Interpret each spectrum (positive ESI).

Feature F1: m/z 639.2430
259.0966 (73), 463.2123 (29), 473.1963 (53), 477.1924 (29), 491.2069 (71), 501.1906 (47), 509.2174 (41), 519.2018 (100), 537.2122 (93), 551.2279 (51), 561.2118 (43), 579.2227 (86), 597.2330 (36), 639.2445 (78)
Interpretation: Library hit: CC(=O)OC1(C)C(=O)C2=COC3(C=C2C(=C2C(=O)C(C)(OC(C)=O)C(=O)C4=COC5(CCCC(C)O5)CC42)C1=O)CCCC(C)O3; C34H38O12; [M+H]+. Retention 391 s.
Fragment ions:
m/z 259.0966 C15H15O4+
m/z 463.2123 C28H31O6+
m/z 473.1963 C29H29O6+
m/z 477.1924 C28H29O7+
m/z 491.2069 C29H31O7+
m/z 501.1906 C30H29O7+
m/z 509.2174 C29H33O8+
m/z 519.2018 C30H31O8+
m/z 537.2122 C30H33O9+
m/z 551.2279 C31H35O9+ (C3H4O3 lost)
m/z 561.2118 C32H33O9+ (C2H6O3 lost)
m/z 579.2227 C32H35O10+ (C2H4O2 lost)
m/z 597.2330 C32H37O11+ (C2H2O lost)
m/z 639.2445 C34H39O12+ precursor

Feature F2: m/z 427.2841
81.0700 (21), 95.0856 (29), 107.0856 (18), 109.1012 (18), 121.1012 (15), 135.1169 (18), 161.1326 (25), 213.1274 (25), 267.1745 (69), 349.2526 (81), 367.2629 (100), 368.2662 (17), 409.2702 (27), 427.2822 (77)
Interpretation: The ion is C27H39O4+. Estimated probability 1.00. Retention 391 s.
Fragment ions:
m/z 81.0700 C6H9+
m/z 95.0856 C7H11+
m/z 107.0856 C8H11+
m/z 109.1012 C8H13+
m/z 121.1012 C9H13+
m/z 135.1169 C10H15+
m/z 161.1326 C12H17+
m/z 213.1274 C15H17O+
m/z 267.1745 C19H23O+
m/z 349.2526 C25H33O+ (C2H6O3 lost)
m/z 367.2629 C25H35O2+ (C2H4O2 lost)
m/z 427.2822 C27H39O4+ precursor

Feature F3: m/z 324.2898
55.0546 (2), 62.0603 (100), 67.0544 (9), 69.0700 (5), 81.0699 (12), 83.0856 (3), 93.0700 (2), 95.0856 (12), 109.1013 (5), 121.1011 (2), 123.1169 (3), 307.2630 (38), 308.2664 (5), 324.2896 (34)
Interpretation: Lipid NAE 18:2 (C20H37NO2, [M+H]+); chains and positions are not fixed. Estimated probability 0.96. Retention 391 s.
Fragment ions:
m/z 62.0603 C2H8NO+
m/z 67.0544 C5H7+
m/z 69.0700 C5H9+
m/z 81.0699 C6H9+
m/z 95.0856 C7H11+
m/z 109.1013 C8H13+
m/z 307.2630 C20H35O2+ (NH3 lost)
m/z 324.2896 C20H38NO2+ precursor

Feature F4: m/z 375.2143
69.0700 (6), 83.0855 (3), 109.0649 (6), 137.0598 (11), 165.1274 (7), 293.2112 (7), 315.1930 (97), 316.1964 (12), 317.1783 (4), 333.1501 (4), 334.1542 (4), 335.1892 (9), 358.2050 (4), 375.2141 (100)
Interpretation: Ion C20H32NaO5+, likely [M+Na]+ of C20H32O5; structure open. Estimated probability 0.95. Retention 391 s.
Fragment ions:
m/z 69.0700 C5H9+
m/z 109.0649 C7H9O+
m/z 137.0598 C8H9O2+
m/z 165.1274 C11H17O+
m/z 293.2112 C18H29O3+ (C2H3NaO2 lost)
m/z 315.1930 C18H28NaO3+ (C2H4O2 lost)
m/z 375.2141 C20H32NaO5+ precursor

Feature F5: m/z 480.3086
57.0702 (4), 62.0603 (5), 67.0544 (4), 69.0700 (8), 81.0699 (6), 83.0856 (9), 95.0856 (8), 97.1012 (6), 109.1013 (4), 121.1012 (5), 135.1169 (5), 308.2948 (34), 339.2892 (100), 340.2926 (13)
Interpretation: Lipid: LPE 18:1 (C23H46NO7P, [M+H]+). Retention 391 s.
Fragment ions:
m/z 62.0603 C2H8NO+
m/z 69.0700 C5H9+
m/z 81.0699 C6H9+
m/z 83.0856 C6H11+
m/z 95.0856 C7H11+
m/z 97.1012 C7H13+
m/z 109.1013 C8H13+
m/z 121.1012 C9H13+
m/z 135.1169 C10H15+
m/z 308.2948 C20H38NO+
m/z 339.2892 C21H39O3+

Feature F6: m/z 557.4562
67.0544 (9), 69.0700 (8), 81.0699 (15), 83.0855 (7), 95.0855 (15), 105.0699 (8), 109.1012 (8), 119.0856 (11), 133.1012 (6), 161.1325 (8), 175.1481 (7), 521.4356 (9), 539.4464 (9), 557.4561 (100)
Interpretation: The ion is C36H61O4+. Class: Fatty Acyls. Estimated probability 1.00. Retention 392 s.
Fragment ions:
m/z 67.0544 C5H7+
m/z 69.0700 C5H9+
m/z 81.0699 C6H9+
m/z 83.0855 C6H11+
m/z 95.0855 C7H11+
m/z 105.0699 C8H9+
m/z 109.1012 C8H13+
m/z 119.0856 C9H11+
m/z 133.1012 C10H13+
m/z 161.1325 C12H17+
m/z 175.1481 C13H19+
m/z 521.4356 C36H57O2+ (2 H2O lost)
m/z 539.4464 C36H59O3+ (H2O lost)
m/z 557.4561 C36H61O4+ precursor

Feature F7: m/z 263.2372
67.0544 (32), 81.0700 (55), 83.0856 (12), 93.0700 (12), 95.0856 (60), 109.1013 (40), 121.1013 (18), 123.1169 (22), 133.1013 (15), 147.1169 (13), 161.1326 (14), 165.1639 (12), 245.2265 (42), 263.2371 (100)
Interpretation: The ion is C18H31O+. Class: Fatty Acyls. Estimated probability 1.00. Retention 393 s.
Fragment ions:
m/z 67.0544 C5H7+
m/z 81.0700 C6H9+
m/z 83.0856 C6H11+
m/z 93.0700 C7H9+
m/z 95.0856 C7H11+
m/z 109.1013 C8H13+
m/z 121.1013 C9H13+
m/z 123.1169 C9H15+
m/z 133.1013 C10H13+
m/z 147.1169 C11H15+
m/z 161.1326 C12H17+
m/z 165.1639 C12H21+ (C6H10O lost)
m/z 245.2265 C18H29+ (H2O lost)
m/z 263.2371 C18H31O+ precursor

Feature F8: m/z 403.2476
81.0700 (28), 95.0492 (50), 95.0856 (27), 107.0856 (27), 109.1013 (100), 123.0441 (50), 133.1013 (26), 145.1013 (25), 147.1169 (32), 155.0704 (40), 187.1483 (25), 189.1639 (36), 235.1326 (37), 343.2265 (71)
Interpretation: Ion C24H35O5+, likely [M+H]+ of C24H34O5; structure open. Class: Prenol lipids. Estimated probability 0.80. Retention 393 s.
Fragment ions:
m/z 81.0700 C6H9+
m/z 95.0492 C6H7O+
m/z 95.0856 C7H11+
m/z 107.0856 C8H11+
m/z 109.1013 C8H13+
m/z 123.0441 C7H7O2+
m/z 133.1013 C10H13+
m/z 145.1013 C11H13+
m/z 147.1169 C11H15+
m/z 155.0704 C8H11O3+
m/z 187.1483 C14H19+
m/z 189.1639 C14H21+
m/z 235.1326 C14H19O3+
m/z 343.2265 C22H31O3+ (C2H4O2 lost)

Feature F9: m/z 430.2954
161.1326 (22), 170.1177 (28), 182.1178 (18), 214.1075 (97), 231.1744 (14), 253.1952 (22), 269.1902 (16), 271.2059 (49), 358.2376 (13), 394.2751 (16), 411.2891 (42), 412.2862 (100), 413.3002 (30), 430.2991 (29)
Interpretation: C26H39NO4, [M+H]+: C1C(C)CC(C)C2C1C=CC(C1(C)OC1C)C2C(=O)c1c(O)c(C(C)CC)n(C)c1O or an isomer (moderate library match). Retention 393 s.
Fragment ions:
m/z 161.1326 C12H17+
m/z 170.1177 C9H16NO2+
m/z 182.1178 C10H16NO2+
m/z 214.1075 C10H16NO4+
m/z 231.1744 C16H23O+
m/z 358.2376 C22H32NO3+ (C4H8O lost)
m/z 394.2751 C26H36NO2+ (2 H2O lost)
m/z 412.2862 C26H38NO3+ (H2O lost)
m/z 430.2991 C26H40NO4+ precursor

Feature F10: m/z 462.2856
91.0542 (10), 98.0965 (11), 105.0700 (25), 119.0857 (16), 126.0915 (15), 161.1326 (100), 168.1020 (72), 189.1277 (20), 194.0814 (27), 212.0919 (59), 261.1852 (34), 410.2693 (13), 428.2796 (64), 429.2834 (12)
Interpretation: Ion C26H40NO6+, likely [M+H]+ of C26H39NO6; structure open. Estimated probability 0.95. Retention 393 s.
Fragment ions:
m/z 91.0542 C7H7+
m/z 98.0965 C6H12N+
m/z 105.0700 C8H9+
m/z 119.0857 C9H11+
m/z 126.0915 C7H12NO+
m/z 161.1326 C12H17+
m/z 168.1020 C9H14NO2+
m/z 189.1277 C13H17O+
m/z 194.0814 C10H12NO3+
m/z 212.0919 C10H14NO4+
m/z 261.1852 C17H25O2+

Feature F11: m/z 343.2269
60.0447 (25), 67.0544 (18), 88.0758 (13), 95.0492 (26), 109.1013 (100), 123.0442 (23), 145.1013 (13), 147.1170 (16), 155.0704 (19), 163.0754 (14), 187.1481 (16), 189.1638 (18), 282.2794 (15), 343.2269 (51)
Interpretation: The ion is C22H31O3+. Estimated probability 1.00. Retention 394 s.
Fragment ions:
m/z 67.0544 C5H7+
m/z 95.0492 C6H7O+
m/z 109.1013 C8H13+
m/z 123.0442 C7H7O2+
m/z 145.1013 C11H13+
m/z 147.1170 C11H15+
m/z 155.0704 C8H11O3+
m/z 163.0754 C10H11O2+
m/z 187.1481 C14H19+
m/z 189.1638 C14H21+
m/z 343.2269 C22H31O3+ precursor

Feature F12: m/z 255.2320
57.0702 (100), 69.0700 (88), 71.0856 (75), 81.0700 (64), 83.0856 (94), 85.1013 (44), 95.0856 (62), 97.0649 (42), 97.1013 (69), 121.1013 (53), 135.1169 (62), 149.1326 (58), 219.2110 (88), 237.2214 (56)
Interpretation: The ion is C16H31O2+. Class: Fatty Acyls. Estimated probability 1.00. Retention 395 s.
Fragment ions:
m/z 57.0702 C4H9+
m/z 69.0700 C5H9+
m/z 71.0856 C5H11+
m/z 81.0700 C6H9+
m/z 83.0856 C6H11+
m/z 85.1013 C6H13+
m/z 95.0856 C7H11+
m/z 97.0649 C6H9O+
m/z 97.1013 C7H13+
m/z 121.1013 C9H13+
m/z 135.1169 C10H15+
m/z 219.2110 C16H27+ (2 H2O lost)
m/z 237.2214 C16H29O+ (H2O lost)

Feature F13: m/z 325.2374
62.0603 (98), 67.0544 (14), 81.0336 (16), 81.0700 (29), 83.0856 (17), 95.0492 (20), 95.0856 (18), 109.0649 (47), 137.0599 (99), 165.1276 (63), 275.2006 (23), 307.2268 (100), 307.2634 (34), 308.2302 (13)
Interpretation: Ion C19H33O4+, likely [M+H]+ of C19H32O4; structure open. Estimated probability 0.93. Retention 395 s.
Fragment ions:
m/z 67.0544 C5H7+
m/z 81.0336 C5H5O+
m/z 81.0700 C6H9+
m/z 83.0856 C6H11+
m/z 95.0492 C6H7O+
m/z 95.0856 C7H11+
m/z 109.0649 C7H9O+
m/z 137.0599 C8H9O2+
m/z 165.1276 C11H17O+
m/z 275.2006 C18H27O2+ (CH6O2 lost)
m/z 307.2268 C19H31O3+ (H2O lost)

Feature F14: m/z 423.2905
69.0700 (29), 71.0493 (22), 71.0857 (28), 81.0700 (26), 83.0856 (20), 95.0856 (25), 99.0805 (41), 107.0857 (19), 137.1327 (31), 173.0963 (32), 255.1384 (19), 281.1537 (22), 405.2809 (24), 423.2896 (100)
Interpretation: The ion is C28H39O3+. Estimated probability 0.99. Retention 396 s.
Fragment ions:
m/z 69.0700 C5H9+
m/z 71.0493 C4H7O+
m/z 71.0857 C5H11+
m/z 81.0700 C6H9+
m/z 83.0856 C6H11+
m/z 95.0856 C7H11+
m/z 99.0805 C6H11O+
m/z 107.0857 C8H11+
m/z 137.1327 C10H17+
m/z 173.0963 C12H13O+
m/z 255.1384 C17H19O2+
m/z 281.1537 C19H21O2+
m/z 423.2896 C28H39O3+ precursor

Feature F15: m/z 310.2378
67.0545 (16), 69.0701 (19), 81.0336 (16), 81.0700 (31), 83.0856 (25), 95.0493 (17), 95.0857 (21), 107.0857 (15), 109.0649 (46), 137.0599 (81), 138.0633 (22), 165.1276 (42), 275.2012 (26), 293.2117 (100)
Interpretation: The ion is C18H32NO3+. Estimated probability 0.99. Retention 396 s.
Fragment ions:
m/z 67.0545 C5H7+
m/z 69.0701 C5H9+
m/z 81.0336 C5H5O+
m/z 81.0700 C6H9+
m/z 83.0856 C6H11+
m/z 95.0493 C6H7O+
m/z 95.0857 C7H11+
m/z 107.0857 C8H11+
m/z 109.0649 C7H9O+
m/z 137.0599 C8H9O2+
m/z 165.1276 C11H17O+
m/z 275.2012 C18H27O2+ (H2O + NH3 lost)
m/z 293.2117 C18H29O3+ (NH3 lost)

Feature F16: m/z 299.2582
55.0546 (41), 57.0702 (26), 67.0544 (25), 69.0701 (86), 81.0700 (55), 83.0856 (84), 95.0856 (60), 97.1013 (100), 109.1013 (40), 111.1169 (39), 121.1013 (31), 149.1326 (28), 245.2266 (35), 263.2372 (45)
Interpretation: The ion is C18H35O3+. Estimated probability 1.00. Retention 396 s.
Fragment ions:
m/z 55.0546 C4H7+
m/z 57.0702 C4H9+
m/z 67.0544 C5H7+
m/z 69.0701 C5H9+
m/z 81.0700 C6H9+
m/z 83.0856 C6H11+
m/z 95.0856 C7H11+
m/z 97.1013 C7H13+
m/z 109.1013 C8H13+
m/z 111.1169 C8H15+
m/z 121.1013 C9H13+
m/z 149.1326 C11H17+
m/z 245.2266 C18H29+ (3 H2O lost)
m/z 263.2372 C18H31O+ (2 H2O lost)

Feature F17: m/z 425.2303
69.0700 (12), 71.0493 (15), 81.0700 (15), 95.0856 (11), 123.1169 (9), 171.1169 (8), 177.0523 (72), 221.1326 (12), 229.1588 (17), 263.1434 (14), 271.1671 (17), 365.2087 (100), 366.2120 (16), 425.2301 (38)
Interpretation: Ion C24H34NaO5+, likely [M+Na]+ of C24H34O5; structure open. Estimated probability 0.99. Retention 397 s.
Fragment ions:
m/z 69.0700 C5H9+
m/z 71.0493 C4H7O+
m/z 81.0700 C6H9+
m/z 95.0856 C7H11+
m/z 123.1169 C9H15+
m/z 171.1169 C13H15+
m/z 177.0523 C8H10NaO3+
m/z 221.1326 C17H17+
m/z 229.1588 C16H21O+
m/z 271.1671 C16H24NaO2+
m/z 365.2087 C22H30NaO3+ (C2H4O2 lost)
m/z 425.2301 C24H34NaO5+ precursor

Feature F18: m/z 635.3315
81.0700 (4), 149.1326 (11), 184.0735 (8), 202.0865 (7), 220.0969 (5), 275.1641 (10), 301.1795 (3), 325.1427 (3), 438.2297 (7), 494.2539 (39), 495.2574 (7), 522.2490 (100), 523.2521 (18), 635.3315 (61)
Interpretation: No confident match or formula. Retention 397 s.

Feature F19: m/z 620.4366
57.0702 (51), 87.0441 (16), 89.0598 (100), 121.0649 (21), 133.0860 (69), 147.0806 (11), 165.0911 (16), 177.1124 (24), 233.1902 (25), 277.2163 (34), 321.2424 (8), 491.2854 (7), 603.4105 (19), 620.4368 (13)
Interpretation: Level 3: related to the [M+NH4]+ ion of Nonoxynol-9, CCCCCCCCCc1ccc(OCCOCCOCCOCCOCCOCCOCCOCCOCCO)cc1, with -CH2 (-14.0157 Da). That gives C32H58O10 ([M+NH4]+). Likely change: one CH2 fewer (demethylated form or lower homolog). The formula is firmer than the structure. Retention 399 s.
Fragment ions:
m/z 57.0702 C4H9+
m/z 87.0441 C4H7O2+
m/z 89.0598 C4H9O2+
m/z 121.0649 C8H9O+
m/z 133.0860 C6H13O3+
m/z 147.0806 C10H11O+
m/z 165.0911 C10H13O2+
m/z 177.1124 C8H17O4+
m/z 233.1902 C16H25O+
m/z 277.2163 C18H29O2+
m/z 321.2424 C20H33O3+
m/z 491.2854 C24H43O10+
m/z 603.4105 C32H59O10+ (NH3 lost)
m/z 620.4368 C32H62NO10+ precursor

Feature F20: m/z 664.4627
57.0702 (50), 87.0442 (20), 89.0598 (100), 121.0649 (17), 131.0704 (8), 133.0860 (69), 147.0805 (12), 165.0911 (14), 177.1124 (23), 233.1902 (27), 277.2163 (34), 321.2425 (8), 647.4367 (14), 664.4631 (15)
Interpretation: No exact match. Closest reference: Nonoxynol-9, CCCCCCCCCc1ccc(OCCOCCOCCOCCOCCOCCOCCOCCOCCO)cc1 ([M+NH4]+ 634.4525), shifted by +30.0106 (+CH2O). So [M+NH4]+ of C34H62O11. The scaffold is a hypothesis. Retention 399 s.
Fragment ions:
m/z 57.0702 C4H9+
m/z 87.0442 C4H7O2+
m/z 89.0598 C4H9O2+
m/z 121.0649 C8H9O+
m/z 131.0704 C6H11O3+
m/z 133.0860 C6H13O3+
m/z 147.0805 C10H11O+
m/z 165.0911 C10H13O2+
m/z 177.1124 C8H17O4+
m/z 277.2163 C18H29O2+
m/z 321.2425 C20H33O3+
m/z 647.4367 C34H63O11+ (NH3 lost)
m/z 664.4631 C34H66NO11+ precursor

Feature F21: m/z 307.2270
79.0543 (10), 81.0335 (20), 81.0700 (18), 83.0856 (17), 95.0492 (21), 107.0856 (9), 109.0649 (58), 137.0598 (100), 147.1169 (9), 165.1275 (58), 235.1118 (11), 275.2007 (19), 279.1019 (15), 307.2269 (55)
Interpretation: The ion is C19H31O3+. Estimated probability 1.00. Retention 400 s.
Fragment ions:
m/z 79.0543 C6H7+
m/z 81.0335 C5H5O+
m/z 81.0700 C6H9+
m/z 83.0856 C6H11+
m/z 95.0492 C6H7O+
m/z 107.0856 C8H11+
m/z 109.0649 C7H9O+
m/z 137.0598 C8H9O2+
m/z 147.1169 C11H15+
m/z 165.1275 C11H17O+
m/z 275.2007 C18H27O2+ (CH4O lost)
m/z 307.2269 C19H31O3+ precursor

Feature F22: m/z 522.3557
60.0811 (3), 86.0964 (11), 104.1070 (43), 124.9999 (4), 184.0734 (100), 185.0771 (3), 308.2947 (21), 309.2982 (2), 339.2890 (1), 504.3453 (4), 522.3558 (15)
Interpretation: LPC 18:1, C26H52NO7P, [M+H]+; lysophosphatidylcholine by its class-specific fragments. Retention 401 s.
Fragment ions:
m/z 86.0964 C5H12N+
m/z 104.1070 C5H14NO+
m/z 184.0734 C5H15NO4P+
m/z 308.2947 C20H38NO+
m/z 504.3453 C26H51NO6P+ (H2O lost)
m/z 522.3558 C26H53NO7P+ precursor

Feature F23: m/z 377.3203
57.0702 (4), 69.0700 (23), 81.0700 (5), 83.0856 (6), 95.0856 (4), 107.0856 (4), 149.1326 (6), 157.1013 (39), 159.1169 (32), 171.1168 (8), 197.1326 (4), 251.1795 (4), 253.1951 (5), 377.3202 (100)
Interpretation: The ion is C28H41+. Estimated probability 0.99. Retention 402 s.
Candidates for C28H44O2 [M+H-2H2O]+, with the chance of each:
CC1=C(C=CC2=CCCC3(C)C2CCC3C(C)C=CC(C)C(C)C)CC(O)CC1O 0.06
CC(C)C(C)C=CC(C)C1CCC2C3=C(CCC21C)C1(C)CCC(O)CC1(O)C=C3 (in silico) 0.05
other 0.89
Fragment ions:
m/z 57.0702 C4H9+
m/z 69.0700 C5H9+
m/z 81.0700 C6H9+
m/z 83.0856 C6H11+
m/z 95.0856 C7H11+
m/z 107.0856 C8H11+
m/z 149.1326 C11H17+
m/z 157.1013 C12H13+
m/z 159.1169 C12H15+
m/z 171.1168 C13H15+
m/z 197.1326 C15H17+
m/z 251.1795 C19H23+
m/z 253.1951 C19H25+
m/z 377.3202 C28H41+ precursor

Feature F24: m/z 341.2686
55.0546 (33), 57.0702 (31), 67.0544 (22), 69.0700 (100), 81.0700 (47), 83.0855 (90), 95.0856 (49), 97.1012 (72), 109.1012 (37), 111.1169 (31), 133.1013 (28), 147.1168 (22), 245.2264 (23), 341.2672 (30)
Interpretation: The ion is C20H37O4+. Class: Fatty Acyls. Estimated probability 1.00. Retention 403 s.
Fragment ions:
m/z 55.0546 C4H7+
m/z 57.0702 C4H9+
m/z 67.0544 C5H7+
m/z 69.0700 C5H9+
m/z 81.0700 C6H9+
m/z 83.0855 C6H11+
m/z 95.0856 C7H11+
m/z 97.1012 C7H13+
m/z 109.1012 C8H13+
m/z 111.1169 C8H15+
m/z 133.1013 C10H13+
m/z 147.1168 C11H15+
m/z 245.2264 C18H29+ (C2H8O4 lost)
m/z 341.2672 C20H37O4+ precursor

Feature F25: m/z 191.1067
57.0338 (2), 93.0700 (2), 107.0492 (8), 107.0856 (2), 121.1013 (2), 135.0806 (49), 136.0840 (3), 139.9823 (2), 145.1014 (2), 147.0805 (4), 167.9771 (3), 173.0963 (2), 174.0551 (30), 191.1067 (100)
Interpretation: The ion is C12H15O2+. Estimated probability 1.00. Retention 404 s.
Fragment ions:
m/z 57.0338 C3H5O+
m/z 107.0492 C7H7O+ (C5H8O lost)
m/z 121.1013 C9H13+ (C3H2O2 lost)
m/z 135.0806 C9H11O+ (C3H4O lost)
m/z 147.0805 C10H11O+ (C2H4O lost)
m/z 173.0963 C12H13O+ (H2O lost)
m/z 191.1067 C12H15O2+ precursor

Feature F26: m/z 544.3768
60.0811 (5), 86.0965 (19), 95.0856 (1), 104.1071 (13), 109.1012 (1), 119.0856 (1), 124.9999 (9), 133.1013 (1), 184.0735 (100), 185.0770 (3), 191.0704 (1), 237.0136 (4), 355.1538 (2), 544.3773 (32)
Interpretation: The ion is C29H55NO6P+. Estimated probability 0.97. Retention 404 s.
Candidates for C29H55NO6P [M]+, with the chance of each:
CC1CC=CCCC=CCCCCCCCCCCCCC(OP(=O)(O)OCC[N+](C)(C)C)CC(=O)O1 0.11
other 0.89
Fragment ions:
m/z 60.0811 C3H10N+
m/z 86.0965 C5H12N+
m/z 104.1071 C5H14NO+
m/z 124.9999 C2H6O4P+
m/z 184.0735 C5H15NO4P+
m/z 544.3773 C29H55NO6P+ precursor

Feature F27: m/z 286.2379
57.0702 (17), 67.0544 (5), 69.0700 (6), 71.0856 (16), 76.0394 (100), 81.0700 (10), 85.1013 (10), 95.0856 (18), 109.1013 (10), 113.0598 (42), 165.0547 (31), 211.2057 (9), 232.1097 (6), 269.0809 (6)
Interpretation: Gly-C14:0, CCCCCCCCCCCCCC(=O)NCC(=O)O or a close isomer (C16H31NO3, [M+H]+). Class: Carboxylic acids and derivatives. Estimated probability 0.98. Retention 405 s.
Candidates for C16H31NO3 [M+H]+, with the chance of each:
Gly-C14:0, CCCCCCCCCCCCCC(=O)NCC(=O)O 0.98
other 0.02
Fragment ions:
m/z 57.0702 C4H9+
m/z 67.0544 C5H7+
m/z 69.0700 C5H9+
m/z 71.0856 C5H11+
m/z 76.0394 C2H6NO2+
m/z 81.0700 C6H9+
m/z 85.1013 C6H13+
m/z 95.0856 C7H11+
m/z 109.1013 C8H13+
m/z 113.0598 C6H9O2+
m/z 211.2057 C14H27O+ (C2H5NO2 lost)

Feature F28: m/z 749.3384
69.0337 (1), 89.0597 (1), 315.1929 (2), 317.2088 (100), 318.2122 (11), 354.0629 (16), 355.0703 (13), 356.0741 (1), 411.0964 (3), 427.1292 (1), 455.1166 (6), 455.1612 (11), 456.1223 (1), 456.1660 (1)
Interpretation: No annotation. Retention 406 s.

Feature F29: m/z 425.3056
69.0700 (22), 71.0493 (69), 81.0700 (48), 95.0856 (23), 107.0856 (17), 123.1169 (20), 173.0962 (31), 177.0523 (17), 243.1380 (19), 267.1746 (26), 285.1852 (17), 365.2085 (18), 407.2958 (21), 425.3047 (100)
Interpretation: Formula only (level 4): ion C28H41O3+; adduct uncertain. Retention 406 s.
Fragment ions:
m/z 69.0700 C5H9+
m/z 71.0493 C4H7O+
m/z 81.0700 C6H9+
m/z 95.0856 C7H11+
m/z 107.0856 C8H11+
m/z 123.1169 C9H15+
m/z 173.0962 C12H13O+
m/z 243.1380 C16H19O2+
m/z 267.1746 C19H23O+
m/z 285.1852 C19H25O2+
m/z 407.2958 C28H39O2+ (H2O lost)
m/z 425.3047 C28H41O3+ precursor

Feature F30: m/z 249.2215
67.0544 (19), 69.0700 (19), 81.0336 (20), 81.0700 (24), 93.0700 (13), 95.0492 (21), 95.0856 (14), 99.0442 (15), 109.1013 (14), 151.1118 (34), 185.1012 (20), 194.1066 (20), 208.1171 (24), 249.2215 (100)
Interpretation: The ion is C17H29O+. Estimated probability 1.00. Retention 406 s.
Fragment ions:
m/z 67.0544 C5H7+
m/z 69.0700 C5H9+
m/z 81.0336 C5H5O+
m/z 81.0700 C6H9+
m/z 93.0700 C7H9+
m/z 95.0492 C6H7O+
m/z 95.0856 C7H11+
m/z 109.1013 C8H13+
m/z 151.1118 C10H15O+ (C7H14 lost)
m/z 249.2215 C17H29O+ precursor

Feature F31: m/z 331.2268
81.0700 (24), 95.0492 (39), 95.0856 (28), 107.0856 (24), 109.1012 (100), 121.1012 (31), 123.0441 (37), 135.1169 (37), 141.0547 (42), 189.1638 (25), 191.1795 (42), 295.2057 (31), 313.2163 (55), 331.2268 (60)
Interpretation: The ion is C21H31O3+. Estimated probability 1.00. Retention 406 s.
Fragment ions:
m/z 81.0700 C6H9+
m/z 95.0492 C6H7O+
m/z 95.0856 C7H11+
m/z 107.0856 C8H11+
m/z 109.1012 C8H13+
m/z 121.1012 C9H13+
m/z 123.0441 C7H7O2+
m/z 135.1169 C10H15+
m/z 141.0547 C7H9O3+
m/z 189.1638 C14H21+
m/z 191.1795 C14H23+
m/z 295.2057 C21H27O+ (2 H2O lost)
m/z 313.2163 C21H29O2+ (H2O lost)
m/z 331.2268 C21H31O3+ precursor

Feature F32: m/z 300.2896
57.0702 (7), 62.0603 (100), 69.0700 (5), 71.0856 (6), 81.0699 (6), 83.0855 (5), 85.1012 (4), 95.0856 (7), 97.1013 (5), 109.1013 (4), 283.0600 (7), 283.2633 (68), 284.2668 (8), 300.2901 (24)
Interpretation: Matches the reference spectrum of Palmitoylethanolamide. Formula C18H37NO2, ion [M+H]+, structure CCCCCCCCCCCCCCCC(=O)NCCO. Chain, branch and double-bond positions are not determined. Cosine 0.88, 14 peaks. Retention 406 s.
Fragment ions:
m/z 57.0702 C4H9+
m/z 62.0603 C2H8NO+
m/z 69.0700 C5H9+
m/z 71.0856 C5H11+
m/z 81.0699 C6H9+
m/z 83.0855 C6H11+
m/z 85.1012 C6H13+
m/z 95.0856 C7H11+
m/z 97.1013 C7H13+
m/z 109.1013 C8H13+
m/z 283.2633 C18H35O2+ (NH3 lost)
m/z 300.2901 C18H38NO2+ precursor

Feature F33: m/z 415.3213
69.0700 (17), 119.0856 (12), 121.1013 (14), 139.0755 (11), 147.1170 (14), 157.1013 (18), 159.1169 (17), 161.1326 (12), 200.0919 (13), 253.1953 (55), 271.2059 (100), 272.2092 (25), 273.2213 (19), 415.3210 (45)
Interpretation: Ion C27H43O3+, likely [M+H]+ of C27H42O3; structure open. Estimated probability 0.94. Retention 409 s.
Candidates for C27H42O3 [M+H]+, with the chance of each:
diosgenin, CC1CCC2(OC1)OC1CC3C4CC=C5CC(O)CCC5(C)C4CCC3(C)C1C2C 0.33
CC1CCC2(OC1)OC1CC3C4CC(O)C5CC=CCC5(C)C4CCC3(C)C1C2C 0.07
CC1CCC2(OC1)OC1CC3C4CC=C5CC(O)CCC5(C)C4CCC3C1(C)C2C 0.05
CC1CCC2(OC1)OC1CC3C4CC5OC56CCCCC6(C)C4CCC3(C)C1C2C 0.03
other 0.52
Fragment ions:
m/z 69.0700 C5H9+
m/z 119.0856 C9H11+
m/z 121.1013 C9H13+
m/z 139.0755 C8H11O2+
m/z 147.1170 C11H15+
m/z 157.1013 C12H13+
m/z 159.1169 C12H15+
m/z 161.1326 C12H17+
m/z 253.1953 C19H25+
m/z 271.2059 C19H27O+
m/z 273.2213 C19H29O+
m/z 415.3210 C27H43O3+ precursor

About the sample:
MS platform: Q Exactive
Study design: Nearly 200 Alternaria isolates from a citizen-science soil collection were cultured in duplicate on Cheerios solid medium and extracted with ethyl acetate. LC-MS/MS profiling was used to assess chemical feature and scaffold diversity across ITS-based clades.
Sample metadata: run type: pooled QC; method: C18 reverse phase, positive ESI, Q Exactive
Study: Chemical and Genetic Fungal Diversity
Tags: LCMS, ALTERNARIA
Repository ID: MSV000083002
